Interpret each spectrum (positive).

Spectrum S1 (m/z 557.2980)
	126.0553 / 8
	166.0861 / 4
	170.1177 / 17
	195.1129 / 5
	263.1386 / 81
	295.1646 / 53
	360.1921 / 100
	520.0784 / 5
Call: C29H41N4O7+; most likely C29H40N4O7 as [M+H]+. No structure assigned. Confidence 0.99. Eluted at 248 s.
Assigned peaks: m/z 126.0553 C6H8NO2+; m/z 166.0861 C9H12NO2+; m/z 170.1177 C9H16NO2+; m/z 195.1129 C10H15N2O2+; m/z 263.1386 C14H19N2O3+; m/z 295.1646 C15H23N2O4+; m/z 360.1921 C19H26N3O4+

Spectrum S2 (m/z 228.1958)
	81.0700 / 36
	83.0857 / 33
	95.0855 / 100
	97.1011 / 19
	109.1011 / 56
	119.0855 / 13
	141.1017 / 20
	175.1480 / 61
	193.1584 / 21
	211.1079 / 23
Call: Ion formula C13H26NO2+; adduct and structure open. Confidence 1.00. Eluted at 250 s.
Assigned peaks: m/z 81.0700 C6H9+; m/z 83.0857 C6H11+; m/z 95.0855 C7H11+; m/z 97.1011 C7H13+; m/z 109.1011 C8H13+; m/z 119.0855 C9H11+; m/z 175.1480 C13H19+ (loss of 2 H2O + NH3); m/z 193.1584 C13H21O+ (loss of H2O + NH3)

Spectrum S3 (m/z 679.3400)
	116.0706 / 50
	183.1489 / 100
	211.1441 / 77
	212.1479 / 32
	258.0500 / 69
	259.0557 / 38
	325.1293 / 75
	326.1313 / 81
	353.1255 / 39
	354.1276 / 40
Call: Unassigned. Eluted at 253 s.

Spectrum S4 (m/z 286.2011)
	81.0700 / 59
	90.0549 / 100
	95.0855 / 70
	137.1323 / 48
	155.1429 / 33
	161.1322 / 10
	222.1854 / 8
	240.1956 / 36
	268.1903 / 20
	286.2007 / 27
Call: Ion formula C15H28NO4+; adduct and structure open. Confidence 1.00. Eluted at 258 s.
Assigned peaks: m/z 81.0700 C6H9+; m/z 90.0549 C3H8NO2+; m/z 95.0855 C7H11+; m/z 137.1323 C10H17+; m/z 155.1429 C10H19O+; m/z 161.1322 C12H17+; m/z 222.1854 C14H24NO+ (loss of CH2O2 + H2O); m/z 240.1956 C14H26NO2+ (loss of CH2O2); m/z 268.1903 C15H26NO3+ (loss of H2O); m/z 286.2007 C15H28NO4+ precursor

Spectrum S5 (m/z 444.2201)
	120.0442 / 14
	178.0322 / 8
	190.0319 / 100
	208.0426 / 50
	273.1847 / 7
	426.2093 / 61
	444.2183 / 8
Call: C25H34NO4S+; most likely C25H33NO4S as [M+H]+. No structure assigned. Confidence 0.97. Eluted at 301 s.
Assigned peaks: m/z 120.0442 C7H6NO+; m/z 178.0322 C9H8NOS+; m/z 190.0319 C10H8NOS+; m/z 208.0426 C10H10NO2S+; m/z 273.1847 C18H25O2+; m/z 426.2093 C25H32NO3S+ (loss of H2O); m/z 444.2183 C25H34NO4S+ precursor

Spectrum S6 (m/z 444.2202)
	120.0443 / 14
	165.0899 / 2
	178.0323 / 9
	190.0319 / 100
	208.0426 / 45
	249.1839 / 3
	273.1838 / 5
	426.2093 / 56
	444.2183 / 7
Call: C25H34NO4S+; most likely C25H33NO4S as [M+H]+. No structure assigned. Confidence 0.97. Eluted at 306 s.
Assigned peaks: m/z 120.0443 C7H6NO+; m/z 178.0323 C9H8NOS+; m/z 190.0319 C10H8NOS+; m/z 208.0426 C10H10NO2S+; m/z 273.1838 C18H25O2+; m/z 426.2093 C25H32NO3S+ (loss of H2O); m/z 444.2183 C25H34NO4S+ precursor

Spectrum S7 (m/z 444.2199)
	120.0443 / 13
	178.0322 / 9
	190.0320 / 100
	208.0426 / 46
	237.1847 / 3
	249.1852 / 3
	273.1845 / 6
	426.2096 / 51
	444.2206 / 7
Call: C25H34NO4S+; most likely C25H33NO4S as [M+H]+. No structure assigned. Confidence 0.97. Eluted at 311 s.
Assigned peaks: m/z 120.0443 C7H6NO+; m/z 178.0322 C9H8NOS+; m/z 190.0320 C10H8NOS+; m/z 208.0426 C10H10NO2S+; m/z 273.1845 C18H25O2+; m/z 426.2096 C25H32NO3S+ (loss of H2O); m/z 444.2206 C25H34NO4S+ precursor

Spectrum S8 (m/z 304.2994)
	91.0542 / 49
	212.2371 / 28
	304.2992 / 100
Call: Ion formula C21H38N+; adduct and structure open. Likely class: Benzene and substituted derivatives. Confidence 1.00. Eluted at 312 s.
Assigned peaks: m/z 91.0542 C7H7+; m/z 212.2371 C14H30N+ (loss of C7H8); m/z 304.2992 C21H38N+ precursor

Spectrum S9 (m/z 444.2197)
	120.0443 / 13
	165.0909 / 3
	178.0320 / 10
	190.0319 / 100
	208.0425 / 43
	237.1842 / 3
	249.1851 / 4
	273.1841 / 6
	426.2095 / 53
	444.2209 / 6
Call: C25H34NO4S+; most likely C25H33NO4S as [M+H]+. No structure assigned. Confidence 0.97. Eluted at 317 s.
Assigned peaks: m/z 120.0443 C7H6NO+; m/z 178.0320 C9H8NOS+; m/z 190.0319 C10H8NOS+; m/z 208.0425 C10H10NO2S+; m/z 273.1841 C18H25O2+; m/z 426.2095 C25H32NO3S+ (loss of H2O); m/z 444.2209 C25H34NO4S+ precursor

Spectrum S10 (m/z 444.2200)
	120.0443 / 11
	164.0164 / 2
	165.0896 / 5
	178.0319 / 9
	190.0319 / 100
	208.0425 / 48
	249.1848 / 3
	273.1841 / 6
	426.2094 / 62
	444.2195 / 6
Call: C25H34NO4S+; most likely C25H33NO4S as [M+H]+. No structure assigned. Confidence 0.97. Eluted at 328 s.
Assigned peaks: m/z 120.0443 C7H6NO+; m/z 178.0319 C9H8NOS+; m/z 190.0319 C10H8NOS+; m/z 208.0425 C10H10NO2S+; m/z 273.1841 C18H25O2+; m/z 426.2094 C25H32NO3S+ (loss of H2O); m/z 444.2195 C25H34NO4S+ precursor

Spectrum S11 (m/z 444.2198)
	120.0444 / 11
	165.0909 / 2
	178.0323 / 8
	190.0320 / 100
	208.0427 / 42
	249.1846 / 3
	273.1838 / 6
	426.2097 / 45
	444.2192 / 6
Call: C25H34NO4S+; most likely C25H33NO4S as [M+H]+. No structure assigned. Confidence 0.97. Eluted at 334 s.
Assigned peaks: m/z 120.0444 C7H6NO+; m/z 178.0323 C9H8NOS+; m/z 190.0320 C10H8NOS+; m/z 208.0427 C10H10NO2S+; m/z 273.1838 C18H25O2+; m/z 426.2097 C25H32NO3S+ (loss of H2O); m/z 444.2192 C25H34NO4S+ precursor

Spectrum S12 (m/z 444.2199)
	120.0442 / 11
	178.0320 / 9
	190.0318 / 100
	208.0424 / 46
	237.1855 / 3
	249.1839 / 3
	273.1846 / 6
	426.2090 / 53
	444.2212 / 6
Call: C25H34NO4S+; most likely C25H33NO4S as [M+H]+. No structure assigned. Confidence 0.97. Eluted at 339 s.
Assigned peaks: m/z 120.0442 C7H6NO+; m/z 178.0320 C9H8NOS+; m/z 190.0318 C10H8NOS+; m/z 208.0424 C10H10NO2S+; m/z 273.1846 C18H25O2+; m/z 426.2090 C25H32NO3S+ (loss of H2O); m/z 444.2212 C25H34NO4S+ precursor

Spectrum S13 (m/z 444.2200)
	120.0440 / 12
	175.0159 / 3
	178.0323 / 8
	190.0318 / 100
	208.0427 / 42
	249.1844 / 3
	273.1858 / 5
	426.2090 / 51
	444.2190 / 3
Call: C25H34NO4S+; most likely C25H33NO4S as [M+H]+. No structure assigned. Confidence 0.97. Eluted at 350 s.
Assigned peaks: m/z 120.0440 C7H6NO+; m/z 178.0323 C9H8NOS+; m/z 190.0318 C10H8NOS+; m/z 208.0427 C10H10NO2S+; m/z 273.1858 C18H25O2+; m/z 426.2090 C25H32NO3S+ (loss of H2O); m/z 444.2190 C25H34NO4S+ precursor

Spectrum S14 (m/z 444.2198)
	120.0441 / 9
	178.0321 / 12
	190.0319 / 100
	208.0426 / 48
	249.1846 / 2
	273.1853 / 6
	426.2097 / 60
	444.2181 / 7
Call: C25H34NO4S+; most likely C25H33NO4S as [M+H]+. No structure assigned. Confidence 0.97. Eluted at 355 s.
Assigned peaks: m/z 120.0441 C7H6NO+; m/z 178.0321 C9H8NOS+; m/z 190.0319 C10H8NOS+; m/z 208.0426 C10H10NO2S+; m/z 273.1853 C18H25O2+; m/z 426.2097 C25H32NO3S+ (loss of H2O); m/z 444.2181 C25H34NO4S+ precursor

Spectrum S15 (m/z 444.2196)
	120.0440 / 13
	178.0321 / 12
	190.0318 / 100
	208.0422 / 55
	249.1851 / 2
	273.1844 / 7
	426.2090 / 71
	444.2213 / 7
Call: C25H34NO4S+; most likely C25H33NO4S as [M+H]+. No structure assigned. Confidence 0.97. Eluted at 360 s.
Assigned peaks: m/z 120.0440 C7H6NO+; m/z 178.0321 C9H8NOS+; m/z 190.0318 C10H8NOS+; m/z 208.0422 C10H10NO2S+; m/z 273.1844 C18H25O2+; m/z 426.2090 C25H32NO3S+ (loss of H2O); m/z 444.2213 C25H34NO4S+ precursor

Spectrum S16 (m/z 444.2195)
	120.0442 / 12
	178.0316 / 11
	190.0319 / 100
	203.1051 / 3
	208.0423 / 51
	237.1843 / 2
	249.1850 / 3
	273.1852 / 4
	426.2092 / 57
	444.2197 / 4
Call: C25H34NO4S+; most likely C25H33NO4S as [M+H]+. No structure assigned. Confidence 0.97. Eluted at 371 s.
Assigned peaks: m/z 120.0442 C7H6NO+; m/z 178.0316 C9H8NOS+; m/z 190.0319 C10H8NOS+; m/z 208.0423 C10H10NO2S+; m/z 273.1852 C18H25O2+; m/z 426.2092 C25H32NO3S+ (loss of H2O); m/z 444.2197 C25H34NO4S+ precursor

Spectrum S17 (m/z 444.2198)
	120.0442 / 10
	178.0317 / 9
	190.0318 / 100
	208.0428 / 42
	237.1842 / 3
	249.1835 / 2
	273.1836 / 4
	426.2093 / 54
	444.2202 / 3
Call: C25H34NO4S+; most likely C25H33NO4S as [M+H]+. No structure assigned. Confidence 0.97. Eluted at 376 s.
Assigned peaks: m/z 120.0442 C7H6NO+; m/z 178.0317 C9H8NOS+; m/z 190.0318 C10H8NOS+; m/z 208.0428 C10H10NO2S+; m/z 426.2093 C25H32NO3S+ (loss of H2O); m/z 444.2202 C25H34NO4S+ precursor

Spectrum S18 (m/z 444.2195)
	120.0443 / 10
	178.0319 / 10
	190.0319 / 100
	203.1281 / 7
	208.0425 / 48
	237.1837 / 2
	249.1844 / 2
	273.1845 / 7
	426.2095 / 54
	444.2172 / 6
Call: C25H34NO4S+; most likely C25H33NO4S as [M+H]+. No structure assigned. Confidence 0.97. Eluted at 383 s.
Assigned peaks: m/z 120.0443 C7H6NO+; m/z 178.0319 C9H8NOS+; m/z 190.0319 C10H8NOS+; m/z 203.1281 C10H19O4+; m/z 208.0425 C10H10NO2S+; m/z 273.1845 C18H25O2+; m/z 426.2095 C25H32NO3S+ (loss of H2O); m/z 444.2172 C25H34NO4S+ precursor

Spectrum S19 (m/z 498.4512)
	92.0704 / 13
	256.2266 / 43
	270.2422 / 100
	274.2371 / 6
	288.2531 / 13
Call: Ion formula C30H60NO4+; adduct and structure open. Confidence 1.00. Eluted at 386 s.
Assigned peaks: m/z 92.0704 C3H10NO2+; m/z 256.2266 C15H30NO2+; m/z 270.2422 C16H32NO2+; m/z 274.2371 C15H32NO3+; m/z 288.2531 C16H34NO3+

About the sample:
Organism: Bacillus cereus
Mass spectrometer: Q Exactive
Preparation in this study: Solid LB culture, 48 h; LC-MS/MS on a Q Exactive.
Study design: Bacillus cereus AH187 wild type and mutant strains were grown on solid LB medium for 48 h. The design compares mutants with the wild type by untargeted mass spectrometry.
Strain: AH187
Genotype: cesD mutant
Time: 48 h
Medium: LB agar
Project: Baccereus
Tags: Bacillus cereus mutants
MassIVE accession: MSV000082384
